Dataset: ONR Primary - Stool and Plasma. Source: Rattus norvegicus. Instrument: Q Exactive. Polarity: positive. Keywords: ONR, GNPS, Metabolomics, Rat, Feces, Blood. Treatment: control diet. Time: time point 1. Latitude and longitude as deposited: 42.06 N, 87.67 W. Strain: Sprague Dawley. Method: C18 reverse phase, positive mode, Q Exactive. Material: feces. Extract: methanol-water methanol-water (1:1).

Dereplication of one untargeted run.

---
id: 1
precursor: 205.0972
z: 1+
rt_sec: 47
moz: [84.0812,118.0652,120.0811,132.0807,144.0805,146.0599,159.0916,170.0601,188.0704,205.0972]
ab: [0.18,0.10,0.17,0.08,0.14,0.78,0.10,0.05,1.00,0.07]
label: [null,"C8H8N+ (loss of C3H5NO2)",null,"C9H10N+ (loss of C2H3NO2)","C10H10N+ (loss of CH3NO2)","C9H8NO+ (loss of C2H5NO)","C10H11N2+ (loss of CH2O2)","C11H8NO+ (loss of H2O + NH3)","C11H10NO2+ (loss of NH3)","precursor"]
Call: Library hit: Tryptophan; C11H12N2O2; [M+H]+; NC(Cc1c[nH]c2ccccc12)C(=O)O. Alternative with the same formula: O=C(O)CNCc1c[nH]c2ccccc12.

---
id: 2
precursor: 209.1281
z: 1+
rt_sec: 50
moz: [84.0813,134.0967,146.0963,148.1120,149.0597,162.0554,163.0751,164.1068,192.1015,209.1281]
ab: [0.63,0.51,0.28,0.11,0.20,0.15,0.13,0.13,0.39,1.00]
label: ["C5H10N+","C9H12N+ (loss of C2H5NO2)","C10H12N+ (loss of CH5NO2)","C10H14N+ (loss of CH3NO2)","C9H9O2+ (loss of C2H8N2)",null,"C10H11O2+ (loss of CH6N2)","C10H14NO+ (loss of CH3NO)","C11H14NO2+ (loss of NH3)","precursor"]
Call: The ion is C11H17N2O2+.

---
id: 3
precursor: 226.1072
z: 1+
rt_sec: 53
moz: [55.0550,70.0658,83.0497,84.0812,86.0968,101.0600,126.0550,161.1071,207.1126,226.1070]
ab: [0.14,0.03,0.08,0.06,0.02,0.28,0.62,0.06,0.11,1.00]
label: ["C4H7+","C4H8N+","C5H7O+","C5H10N+",null,"C5H9O2+","C6H8NO2+",null,null,"precursor"]
Call: Likely formula C11H15NO4 ([M+H]+, ion C11H16NO4+).
Candidates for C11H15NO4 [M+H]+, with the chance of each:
0.17 5-(3-hydroxy-2-methyl-4-oxo-1-pyridinyl)pentanoic acid, Cc1c(O)c(=O)ccn1CCCCC(=O)O
0.83 other
